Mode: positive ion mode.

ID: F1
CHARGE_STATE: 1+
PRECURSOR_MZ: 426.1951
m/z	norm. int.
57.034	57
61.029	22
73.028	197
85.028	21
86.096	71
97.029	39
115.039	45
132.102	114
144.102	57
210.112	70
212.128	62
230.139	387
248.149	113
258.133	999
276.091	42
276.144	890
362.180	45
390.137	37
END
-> Ion C17H32NO11+, likely [M+H]+ of C17H31NO11; structure open. It comes off at 1.7 min.
Annotated peaks: m/z 57.034 C3H5O+; m/z 73.028 C3H5O2+; m/z 86.096 C5H12N+; m/z 115.039 C5H7O3+; m/z 132.102 C6H14NO2+; m/z 144.102 C7H14NO2+; m/z 210.112 C11H16NO3+; m/z 212.128 C11H18NO3+; m/z 230.139 C11H20NO4+; m/z 248.149 C11H22NO5+; m/z 258.133 C12H20NO5+; m/z 276.144 C12H22NO6+; m/z 362.180 C16H28NO8+

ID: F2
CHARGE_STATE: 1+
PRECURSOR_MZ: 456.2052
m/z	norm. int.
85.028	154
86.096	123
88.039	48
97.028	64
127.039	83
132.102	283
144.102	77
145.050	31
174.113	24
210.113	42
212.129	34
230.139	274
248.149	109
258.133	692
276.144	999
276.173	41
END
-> Ion C18H34NO12+, likely [M+H]+ of C18H33NO12; structure open. It comes off at 1.7 min.
Candidates for C18H33NO12 [M+H]+, with the chance of each: CC(C)CC(NCC1(O)OCC(O)C(OC2OC(CO)C(O)C(O)C2O)C1O)C(=O)O: 23%; CC(C)CC(NCC1(O)OC(CO)C(OC2OC(CO)C(O)C(O)C2O)C1O)C(=O)O: 13%; something else: 64%
Annotated peaks: m/z 85.028 C4H5O2+; m/z 86.096 C5H12N+; m/z 88.039 C3H6NO2+; m/z 97.028 C5H5O2+; m/z 127.039 C6H7O3+; m/z 132.102 C6H14NO2+; m/z 144.102 C7H14NO2+; m/z 210.113 C11H16NO3+; m/z 230.139 C11H20NO4+; m/z 248.149 C11H22NO5+; m/z 258.133 C12H20NO5+; m/z 276.144 C12H22NO6+

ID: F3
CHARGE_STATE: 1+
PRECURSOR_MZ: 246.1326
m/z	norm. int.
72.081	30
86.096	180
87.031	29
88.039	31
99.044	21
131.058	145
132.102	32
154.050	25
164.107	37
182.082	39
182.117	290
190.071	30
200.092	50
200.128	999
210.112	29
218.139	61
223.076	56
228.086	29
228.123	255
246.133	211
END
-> The ion is C11H20NO5+. Likely class: Carboxylic acids and derivatives. It comes off at 1.8 min.
Annotated peaks: m/z 86.096 C5H12N+; m/z 182.117 C10H16NO2+; m/z 200.092 C9H14NO4+; m/z 200.128 C10H18NO3+; m/z 218.139 C10H20NO4+; m/z 228.123 C11H18NO4+; m/z 246.133 precursor

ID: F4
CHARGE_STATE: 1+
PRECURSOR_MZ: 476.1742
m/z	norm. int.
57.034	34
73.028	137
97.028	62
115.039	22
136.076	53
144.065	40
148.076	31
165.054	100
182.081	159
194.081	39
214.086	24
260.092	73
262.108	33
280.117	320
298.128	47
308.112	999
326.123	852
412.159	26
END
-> The ion is C20H30NO12+. Likely class: Carboxylic acids and derivatives. It comes off at 1.8 min.
Annotated peaks: m/z 73.028 C3H5O2+; m/z 97.028 C5H5O2+; m/z 136.076 C8H10NO+; m/z 165.054 C9H9O3+; m/z 182.081 C9H12NO3+; m/z 260.092 C14H14NO4+; m/z 280.117 C14H18NO5+; m/z 298.128 C14H20NO6+; m/z 308.112 C15H18NO6+; m/z 326.123 C15H20NO7+

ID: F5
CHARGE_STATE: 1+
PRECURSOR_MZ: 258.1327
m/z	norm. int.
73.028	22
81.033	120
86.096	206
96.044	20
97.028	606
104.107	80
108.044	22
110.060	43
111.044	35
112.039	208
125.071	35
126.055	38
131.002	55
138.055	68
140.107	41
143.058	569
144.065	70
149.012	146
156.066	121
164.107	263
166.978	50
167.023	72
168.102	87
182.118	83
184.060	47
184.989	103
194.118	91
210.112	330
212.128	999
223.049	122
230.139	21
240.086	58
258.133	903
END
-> The ion is C12H20NO5+. Likely class: Carboxylic acids and derivatives. It comes off at 1.9 min.
Annotated peaks: m/z 81.033 C5H5O+; m/z 86.096 C5H12N+; m/z 97.028 C5H5O2+; m/z 104.107 C5H14NO+; m/z 110.060 C6H8NO+; m/z 112.039 C5H6NO2+; m/z 138.055 C7H8NO2+; m/z 140.107 C8H14NO+; m/z 144.065 C6H10NO3+; m/z 156.066 C7H10NO3+; m/z 164.107 C10H14NO+; m/z 168.102 C9H14NO2+; m/z 182.118 C10H16NO2+; m/z 184.060 C8H10NO4+; m/z 194.118 C11H16NO2+; m/z 210.112 C11H16NO3+; m/z 212.128 C11H18NO3+; m/z 258.133 precursor

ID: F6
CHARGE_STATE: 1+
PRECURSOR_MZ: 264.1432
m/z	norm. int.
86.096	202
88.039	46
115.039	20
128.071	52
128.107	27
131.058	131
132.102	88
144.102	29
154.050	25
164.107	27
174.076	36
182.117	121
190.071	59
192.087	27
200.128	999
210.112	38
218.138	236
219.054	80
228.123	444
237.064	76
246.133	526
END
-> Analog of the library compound (CC(C)CC(NC(C=O)C(O)C(O)C(O)CO)C(=O)O); mass difference -30.0106, -CH2O. That gives C11H21NO6 ([M+H]+). The link is tentative. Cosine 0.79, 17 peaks. It comes off at 1.9 min.
Annotated peaks: m/z 86.096 C5H12N+; m/z 88.039 C3H6NO2+; m/z 128.107 C7H14NO+; m/z 132.102 C6H14NO2+; m/z 144.102 C7H14NO2+; m/z 164.107 C10H14NO+; m/z 174.076 C7H12NO4+; m/z 182.117 C10H16NO2+; m/z 190.071 C7H12NO5+; m/z 200.128 C10H18NO3+; m/z 210.112 C11H16NO3+; m/z 218.138 C10H20NO4+; m/z 228.123 C11H18NO4+; m/z 246.133 C11H20NO5+

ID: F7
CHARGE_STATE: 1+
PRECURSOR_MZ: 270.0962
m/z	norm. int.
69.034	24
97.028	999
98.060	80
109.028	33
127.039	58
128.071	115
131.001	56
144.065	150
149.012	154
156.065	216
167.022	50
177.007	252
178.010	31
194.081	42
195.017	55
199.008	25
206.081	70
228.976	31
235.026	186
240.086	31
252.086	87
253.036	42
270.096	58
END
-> The ion is C12H16NO6+. It comes off at 1.9 min.
Annotated peaks: m/z 97.028 C5H5O2+; m/z 98.060 C5H8NO+; m/z 127.039 C6H7O3+; m/z 128.071 C6H10NO2+; m/z 144.065 C6H10NO3+; m/z 156.065 C7H10NO3+; m/z 194.081 C10H12NO3+; m/z 206.081 C11H12NO3+; m/z 252.086 C12H14NO5+; m/z 270.096 precursor

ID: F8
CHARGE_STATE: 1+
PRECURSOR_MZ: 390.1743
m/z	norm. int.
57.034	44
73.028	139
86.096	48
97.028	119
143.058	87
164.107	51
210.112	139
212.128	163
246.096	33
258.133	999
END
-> Ion formula probably C17H28NO9+. It comes off at 2.0 min.
Annotated peaks: m/z 57.034 C3H5O+; m/z 73.028 C3H5O2+; m/z 86.096 C5H12N+; m/z 97.028 C5H5O2+; m/z 164.107 C10H14NO+; m/z 210.112 C11H16NO3+; m/z 212.128 C11H18NO3+; m/z 258.133 C12H20NO5+

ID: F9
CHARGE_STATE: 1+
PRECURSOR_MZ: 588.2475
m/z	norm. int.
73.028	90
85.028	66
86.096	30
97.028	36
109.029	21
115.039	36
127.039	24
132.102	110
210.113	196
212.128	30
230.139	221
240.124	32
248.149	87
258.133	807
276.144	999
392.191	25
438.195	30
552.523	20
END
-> Formula only (level 4): ion C23H42NO16+; adduct uncertain. It comes off at 2.1 min.
Annotated peaks: m/z 73.028 C3H5O2+; m/z 85.028 C4H5O2+; m/z 210.113 C11H16NO3+; m/z 230.139 C11H20NO4+; m/z 248.149 C11H22NO5+; m/z 258.133 C12H20NO5+; m/z 276.144 C12H22NO6+

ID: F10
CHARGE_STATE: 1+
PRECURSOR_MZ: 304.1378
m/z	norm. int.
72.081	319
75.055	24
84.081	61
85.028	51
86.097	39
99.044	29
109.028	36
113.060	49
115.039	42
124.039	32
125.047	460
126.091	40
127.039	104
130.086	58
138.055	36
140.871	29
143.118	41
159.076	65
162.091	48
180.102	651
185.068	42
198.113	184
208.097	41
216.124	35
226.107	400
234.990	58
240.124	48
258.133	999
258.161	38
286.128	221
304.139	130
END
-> The ion is C13H22NO7+. It comes off at 2.1 min.
Annotated peaks: m/z 72.081 C4H10N+; m/z 84.081 C5H10N+; m/z 85.028 C4H5O2+; m/z 113.060 C6H9O2+; m/z 115.039 C5H7O3+; m/z 125.047 C6H7NO2+•; m/z 127.039 C6H7O3+; m/z 130.086 C6H12NO2+; m/z 162.091 C10H12NO+; m/z 180.102 C10H14NO2+; m/z 198.113 C10H16NO3+; m/z 208.097 C11H14NO3+; m/z 226.107 C11H16NO4+; m/z 240.124 C12H18NO4+; m/z 258.133 C12H20NO5+; m/z 286.128 C13H20NO6+; m/z 304.139 precursor

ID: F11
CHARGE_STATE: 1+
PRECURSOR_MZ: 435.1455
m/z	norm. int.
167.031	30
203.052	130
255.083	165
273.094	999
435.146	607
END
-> Ion C16H28NaO12+, likely [M+Na]+ of C16H28O12; structure open. It comes off at 2.1 min.
Annotated peaks: m/z 203.052 C6H12NaO6+; m/z 255.083 C10H16NaO6+; m/z 273.094 C10H18NaO7+; m/z 435.146 precursor

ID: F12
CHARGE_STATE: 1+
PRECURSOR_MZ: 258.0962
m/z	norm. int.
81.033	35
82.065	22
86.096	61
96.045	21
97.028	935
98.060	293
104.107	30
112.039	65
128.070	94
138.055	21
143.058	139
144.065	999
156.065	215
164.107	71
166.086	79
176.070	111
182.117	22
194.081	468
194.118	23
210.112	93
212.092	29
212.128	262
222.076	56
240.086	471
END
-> Ion C11H16NO6+, likely [M+H]+ of C11H15NO6; structure open. It comes off at 2.1 min.
Annotated peaks: m/z 86.096 C5H12N+; m/z 97.028 C5H5O2+; m/z 98.060 C5H8NO+; m/z 112.039 C5H6NO2+; m/z 128.070 C6H10NO2+; m/z 144.065 C6H10NO3+; m/z 156.065 C7H10NO3+; m/z 166.086 C9H12NO2+; m/z 176.070 C10H10NO2+; m/z 194.081 C10H12NO3+; m/z 222.076 C11H12NO4+; m/z 240.086 C11H14NO5+

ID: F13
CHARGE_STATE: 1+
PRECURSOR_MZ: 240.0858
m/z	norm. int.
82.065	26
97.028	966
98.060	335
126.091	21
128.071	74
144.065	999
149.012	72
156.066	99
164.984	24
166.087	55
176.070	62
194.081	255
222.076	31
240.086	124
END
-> The ion is C11H14NO5+. Likely class: Carboxylic acids and derivatives. Co-elutes with F12, which gives this ion as a fragment: possibly formed in the source. It comes off at 2.1 min.
Annotated peaks: m/z 97.028 C5H5O2+; m/z 98.060 C5H8NO+; m/z 128.071 C6H10NO2+; m/z 144.065 C6H10NO3+; m/z 156.066 C7H10NO3+; m/z 166.087 C9H12NO2+; m/z 176.070 C10H10NO2+; m/z 194.081 C10H12NO3+; m/z 240.086 precursor

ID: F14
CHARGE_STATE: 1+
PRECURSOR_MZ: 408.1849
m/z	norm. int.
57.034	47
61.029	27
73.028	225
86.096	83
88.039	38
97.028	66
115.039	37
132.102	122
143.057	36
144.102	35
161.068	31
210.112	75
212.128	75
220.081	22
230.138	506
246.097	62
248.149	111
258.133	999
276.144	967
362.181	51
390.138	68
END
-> The ion is C17H30NO10+. It comes off at 2.1 min.
Annotated peaks: m/z 57.034 C3H5O+; m/z 73.028 C3H5O2+; m/z 86.096 C5H12N+; m/z 97.028 C5H5O2+; m/z 132.102 C6H14NO2+; m/z 210.112 C11H16NO3+; m/z 212.128 C11H18NO3+; m/z 230.138 C11H20NO4+; m/z 246.097 C10H16NO6+; m/z 248.149 C11H22NO5+; m/z 258.133 C12H20NO5+; m/z 276.144 C12H22NO6+; m/z 362.181 C16H28NO8+

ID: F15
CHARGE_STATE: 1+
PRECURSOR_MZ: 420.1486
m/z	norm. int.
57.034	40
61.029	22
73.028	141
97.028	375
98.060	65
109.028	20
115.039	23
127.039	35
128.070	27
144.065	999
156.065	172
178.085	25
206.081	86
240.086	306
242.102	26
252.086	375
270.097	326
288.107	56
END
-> The ion is C17H26NO11+. It comes off at 2.1 min.
Annotated peaks: m/z 57.034 C3H5O+; m/z 73.028 C3H5O2+; m/z 97.028 C5H5O2+; m/z 98.060 C5H8NO+; m/z 144.065 C6H10NO3+; m/z 156.065 C7H10NO3+; m/z 206.081 C11H12NO3+; m/z 240.086 C11H14NO5+; m/z 252.086 C12H14NO5+; m/z 270.097 C12H16NO6+; m/z 288.107 C12H18NO7+

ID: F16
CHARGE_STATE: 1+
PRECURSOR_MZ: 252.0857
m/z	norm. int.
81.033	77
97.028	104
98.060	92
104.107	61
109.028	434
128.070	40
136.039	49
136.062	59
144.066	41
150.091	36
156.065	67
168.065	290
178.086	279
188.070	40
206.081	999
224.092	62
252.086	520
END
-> The ion is C12H14NO5+. It comes off at 2.1 min.
Annotated peaks: m/z 81.033 C5H5O+; m/z 97.028 C5H5O2+; m/z 98.060 C5H8NO+; m/z 109.028 C6H5O2+; m/z 136.039 C7H6NO2+; m/z 144.066 C6H10NO3+; m/z 156.065 C7H10NO3+; m/z 168.065 C8H10NO3+; m/z 178.086 C10H12NO2+; m/z 188.070 C11H10NO2+; m/z 206.081 C11H12NO3+; m/z 224.092 C11H14NO4+; m/z 252.086 precursor

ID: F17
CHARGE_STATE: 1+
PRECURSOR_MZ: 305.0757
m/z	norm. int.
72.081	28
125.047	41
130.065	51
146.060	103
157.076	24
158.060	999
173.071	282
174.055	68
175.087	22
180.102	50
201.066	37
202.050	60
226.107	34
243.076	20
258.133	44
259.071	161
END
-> Ion C14H13N2O6+, likely [M+H]+ of C14H12N2O6; structure open. It comes off at 2.1 min.
Annotated peaks: m/z 130.065 C9H8N+; m/z 146.060 C9H8NO+; m/z 158.060 C10H8NO+; m/z 173.071 C10H9N2O+; m/z 174.055 C10H8NO2+; m/z 202.050 C11H8NO3+; m/z 259.071 C13H11N2O4+

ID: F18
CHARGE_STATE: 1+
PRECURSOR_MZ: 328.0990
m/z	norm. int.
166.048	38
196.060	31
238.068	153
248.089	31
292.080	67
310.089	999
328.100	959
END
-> Ion C12H19NNaO8+, likely [M+Na]+ of C12H19NO8; structure open. It comes off at 2.2 min.
Annotated peaks: m/z 238.068 C9H13NNaO5+; m/z 310.089 C12H17NNaO7+; m/z 328.100 precursor

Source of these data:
Organism or sample type: Varecia variegata
MS platform: Q Exactive
Study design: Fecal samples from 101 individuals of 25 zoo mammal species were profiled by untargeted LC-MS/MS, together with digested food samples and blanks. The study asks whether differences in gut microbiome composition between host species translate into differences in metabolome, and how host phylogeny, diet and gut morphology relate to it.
Method: LC-MS/MS, Q Exactive, DDA
Material: feces
Extract: 50% methanol
Project: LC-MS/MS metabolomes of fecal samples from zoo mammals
